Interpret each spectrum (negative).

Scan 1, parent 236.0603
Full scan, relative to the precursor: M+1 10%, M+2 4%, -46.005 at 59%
79.958:25
80.965:50 <HO3S->
96.046:5 <C5H6NO->
97.066:5 <C6H9O->
124.077:40 <C7H10NO->
204.034:100 <C7H10NO4S->
236.060:14 <C8H14NO5S- precursor>
Assignment: Ion formula C8H14NO5S-; adduct and structure open. It comes off at 131 s. Collision energy 40.

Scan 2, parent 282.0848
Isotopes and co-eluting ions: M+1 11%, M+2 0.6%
126.031:7 <C4H4N3O2->
133.016:25
150.043:100 <C5H4N5O->
282.085:28 <C10H12N5O5- precursor>
Assignment: Level 2: Guanosine | C10H13N5O5 | [M-H]- | C1(O)C(O)C(CO)OC1n1cnc2c(=O)[nH]c(N)nc21. It comes off at 131 s. Collision energy 40.

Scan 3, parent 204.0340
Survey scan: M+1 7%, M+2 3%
69.011:3
79.958:48
80.965:45 <HO3S->
89.918:3
96.046:25 <C5H6NO->
106.981:30 <C2H3O3S->
121.992:6 <C2H4NO3S->
124.077:19 <C7H10NO->
134.024:3
204.034:100 <C7H10NO4S- precursor>
Assignment: Ion formula C7H10NO4S-; adduct and structure open. May be an in-source fragment of scan 1. It comes off at 132 s. Collision energy 40.

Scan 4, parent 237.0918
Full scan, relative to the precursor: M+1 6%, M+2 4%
79.958:28
80.965:7 <HO3S->
106.981:8 <C2H3O3S->
124.008:3 <C2H6NO3S->
129.104:2 <C6H13N2O->
158.893:4
159.894:3
171.114:2 <C8H15N2O2->
179.014:4 <C4H7N2O4S->
237.092:100 <C8H17N2O4S- precursor>
Assignment: Ion C8H17N2O4S-, likely [M-H]- of C8H18N2O4S; structure open. Class: Carboxylic acids and derivatives. It comes off at 142 s. Collision energy 40.

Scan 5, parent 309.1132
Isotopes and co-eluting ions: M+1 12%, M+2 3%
64.970:8 <HO2S->
71.050:18 <C4H7O->
87.057:5 <C3H7N2O->
99.045:5 <C5H7O2->
146.083:100 <C6H12NO3->
217.120:24 <C9H17N2O4->
220.007:11
263.996:8
309.113:90 <C11H21N2O6S- precursor>
Assignment: Ion C11H21N2O6S-, likely [M-H]- of C11H22N2O6S; structure open. Class: Carboxylic acids and derivatives. It comes off at 145 s. Collision energy 40.
Chance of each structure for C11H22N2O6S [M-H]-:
- CC(C)(CO)C(O)C(=O)NCCC(=O)NCCS(=O)O (in silico), p=0.23
- other, p=0.77

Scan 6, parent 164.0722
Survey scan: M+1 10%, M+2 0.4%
72.009:36 <C2H2NO2->
147.046:100 <C9H7O2->
164.072:55 <C9H10NO2- precursor>
Assignment: Phenylalanine, NC(Cc1ccccc1)C(=O)O; C9H11NO2, [M-H]-. No standard was run. Class: Carboxylic acids and derivatives. It comes off at 151 s. Collision energy 40.
Chance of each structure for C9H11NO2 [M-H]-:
- Phenylalanine, NC(Cc1ccccc1)C(=O)O, p=0.97
- other, p=0.03

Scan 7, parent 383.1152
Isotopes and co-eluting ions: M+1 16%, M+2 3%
134.048:100 <C5H4N5- deprotonated adenine>
383.115:13 <C14H19N6O5S- precursor>
Assignment: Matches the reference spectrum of S-adenosylhomocysteine. Formula C14H20N6O5S, ion [M-H]-, structure Nc1ncnc2c1ncn2C1OC(CSCCC(N)C(=O)O)C(O)C1O. Belongs to Nucleosides, nucleotides, and analogues > 5-deoxyribonucleosides. It comes off at 155 s. Collision energy 40.

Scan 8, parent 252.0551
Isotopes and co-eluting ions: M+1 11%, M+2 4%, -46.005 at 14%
79.958:45
80.965:100 <HO3S->
106.981:5 <C2H3O3S->
112.041:11 <C5H6NO2->
150.024:37 <C4H8NO3S->
192.034:5 <C6H10NO4S->
220.029:93 <C7H10NO5S->
252.055:55 <C8H14NO6S- precursor>
Assignment: Ion formula C8H14NO6S-; adduct and structure open. Class: Carboxylic acids and derivatives. It comes off at 162 s. Collision energy 40.

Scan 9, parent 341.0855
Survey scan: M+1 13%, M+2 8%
56.017:1
70.030:2 <C3H4NO->
71.050:3 <C4H7O->
87.057:3 <C3H7N2O->
93.026:1
95.935:16
96.942:6 <HO2S2->
99.045:2 <C5H7O2->
101.121:1
115.052:3 <C4H7N2O2->
122.959:3 <C2H3O2S2->
138.940:1
139.985:5 <C2H6NO2S2->
146.083:15 <C6H12NO3->
150.915:1
202.185:1
211.022:6 <C5H11N2O3S2->
224.862:5
239.017:3 <C6H11N2O4S2->
255.021:1
268.851:4
309.285:1
312.843:2
341.086:100 <C11H21N2O6S2- precursor>
Assignment: Ion C11H21N2O6S2-, likely [M-H]- of C11H22N2O6S2; structure open. It comes off at 169 s. Collision energy 40.
Chance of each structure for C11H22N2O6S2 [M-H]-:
- CC(C)(CO)C(O)C(=O)NCCC(=O)NCCS(=O)(=O)S (in silico), p=0.12
- other, p=0.88

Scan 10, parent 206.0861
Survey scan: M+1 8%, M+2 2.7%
79.958:37
80.965:5 <HO3S->
106.981:2 <C2H3O3S->
150.023:6 <C4H8NO3S->
206.086:100 <C8H16NO3S- precursor>
Assignment: Ion C8H16NO3S-, likely [M-H]- of C8H17NO3S; structure open. Class: Organic sulfonic acids and derivatives. It comes off at 172 s. Collision energy 40.
Chance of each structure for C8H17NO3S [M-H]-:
- CHES, O=S(=O)(O)CCNC1CCCCC1, p=0.18
- C=CCCCN(C)CCS(=O)(=O)O (in silico), p=0.05
- other, p=0.77

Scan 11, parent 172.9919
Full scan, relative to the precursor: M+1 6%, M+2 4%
79.958:14
93.035:100 <C6H5O->
154.948:9
172.992:49 <C6H5O4S- precursor>
Assignment: Phenylsulfate, O=S(=O)(O)Oc1ccccc1; C6H6O4S, [M-H]-. No standard was run. It comes off at 175 s. Collision energy 40.
Chance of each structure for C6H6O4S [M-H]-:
- Phenylsulfate, O=S(=O)(O)Oc1ccccc1, p=0.91
- other, p=0.09

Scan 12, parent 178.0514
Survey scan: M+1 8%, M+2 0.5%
75.004:4
80.965:4
132.046:4 <C8H6NO->
134.062:100 <C8H8NO->
143.839:4
178.051:71 <C9H8NO3- precursor>
Assignment: Hippuric acid, O=C(O)CNC(=O)c1ccccc1; C9H9NO3, [M-H]-. No standard was run. It comes off at 177 s. Collision energy 40.
Chance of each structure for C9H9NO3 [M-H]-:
- Hippuric acid, O=C(O)CNC(=O)c1ccccc1, p=0.93
- other, p=0.07

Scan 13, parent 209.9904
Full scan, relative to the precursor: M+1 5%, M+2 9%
80.965:100 <HO3S->
128.018:7 <C5H6NOS->
133.992:9 <C3H4NO3S->
151.076:8
166.099:12
209.991:40 <C5H8NO4S2- precursor>
Assignment: Ion C5H8NO4S2-, likely [M-H]- of C5H9NO4S2; structure open. It comes off at 178 s. Collision energy 40.

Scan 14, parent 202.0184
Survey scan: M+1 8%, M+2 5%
79.958:6
80.965:11 <HO3S->
94.030:100 <C5H4NO->
106.981:5 <C2H3O3S->
202.019:66 <C7H8NO4S- precursor>
Assignment: Ion C7H8NO4S-, likely [M-H]- of C7H9NO4S; structure open. It comes off at 178 s. Collision energy 40.

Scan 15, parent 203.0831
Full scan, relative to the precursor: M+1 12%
72.009:19 <C2H2NO2->
74.025:36 <C2H4NO2- glycinate>
116.051:100 <C8H6N->
142.067:26 <C10H8N->
159.093:20 <C10H11N2->
186.056:5 <C11H8NO2->
203.083:87 <C11H11N2O2- precursor>
Assignment: Putatively Tryptophan (C11H12N2O2, [M-H]-): NC(Cc1c[nH]c2ccccc12)C(=O)O. Compound class: Organoheterocyclic compounds / Indoles and derivatives. It comes off at 185 s. Collision energy 40.

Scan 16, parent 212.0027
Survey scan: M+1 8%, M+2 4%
79.958:100
80.965:59 <HO3S->
92.051:6 <C6H6N->
132.046:26 <C8H6NO->
212.003:79 <C8H6NO4S- precursor>
Assignment: Putatively Indoxyl sulfate (C8H7NO4S, [M-H]-): O=S(=O)(O)Oc1c[nH]c2ccccc12. (Organic acids and derivatives / Organic sulfuric acids and derivatives). It comes off at 186 s. Collision energy 40.

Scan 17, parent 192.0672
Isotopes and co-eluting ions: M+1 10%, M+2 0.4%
74.025:100 <C2H4NO2->
Assignment: Ion formula C10H10NO3-; adduct and structure open. It comes off at 202 s. Collision energy 40.

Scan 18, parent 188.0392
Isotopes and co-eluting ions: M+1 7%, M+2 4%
79.958:39
80.051:8 <C5H6N->
80.965:12 <HO3S->
106.981:15 <C2H3O3S->
141.869:3
159.879:3
188.039:100 <C7H10NO3S- precursor>
Assignment: Ion formula C7H10NO3S-; adduct and structure open. It comes off at 204 s. Collision energy 40.

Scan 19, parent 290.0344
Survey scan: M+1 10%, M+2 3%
79.957:22
80.965:100 <HO3S->
106.981:9 <C2H3O3S->
121.992:13 <C2H4NO3S->
247.016:10 <C8H9NO6S-•>
290.035:83 <C10H12NO7S- precursor>
Assignment: Ion C10H12NO7S-, likely [M-H]- of C10H13NO7S; structure open. It comes off at 220 s. Collision energy 40.

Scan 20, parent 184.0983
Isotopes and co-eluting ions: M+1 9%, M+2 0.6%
53.065:4
57.035:13 <C3H5O->
66.035:22 <C4H4N->
70.030:8 <C3H4NO->
82.066:85 <C5H8N->
83.051:7 <C5H7O->
84.082:48 <C5H10N->
113.097:5 <C7H13O->
122.098:79 <C8H12N->
128.072:13 <C6H10NO2->
138.093:6 <C8H12NO->
140.109:100 <C8H14NO->
184.098:36 <C9H14NO3- precursor>
Assignment: Ion formula C9H14NO3-; adduct and structure open. It comes off at 229 s. Collision energy 40.

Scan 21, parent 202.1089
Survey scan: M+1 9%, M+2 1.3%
69.051:2
73.081:2
114.092:6 <C6H12NO->
130.088:34 <C6H12NO2->
140.108:4 <C8H14NO->
156.104:2 <C8H14NO2->
158.119:24 <C8H16NO2->
202.109:100 <C9H16NO4- precursor>
Assignment: Ion formula C9H16NO4-; adduct and structure open. Class: Carboxylic acids and derivatives. It comes off at 231 s. Collision energy 40.

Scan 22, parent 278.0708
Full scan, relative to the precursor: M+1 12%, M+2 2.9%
79.958:38
80.965:100 <HO3S->
218.050:10 <C8H12NO4S->
246.045:7 <C9H12NO5S->
278.071:69 <C10H16NO6S- precursor>
Assignment: Ion C10H16NO6S-, likely [M-H]- of C10H17NO6S; structure open. It comes off at 238 s. Collision energy 40.

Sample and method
Source: Homo sapiens
Instrument: Thermo Q Exactive HF-X Orbitrap
Preparation in this study: Cells extracted with methanol:acetonitrile:water (2:2:1), dried, reconstituted in 50% methanol; UPLC BEH C18, positive and negative ESI, Q Exactive HF-X, full scan 70-1050 m/z with data-dependent MS/MS.
Run details: treatment: untreated control; material: monocytes (cultured cells); method: reversed phase C18, negative mode; sample source: Cultured cells; chromatography: Reversed phase; ACQUITY UPLC BEH C18 (100 x 2.1mm,1.7um)
Data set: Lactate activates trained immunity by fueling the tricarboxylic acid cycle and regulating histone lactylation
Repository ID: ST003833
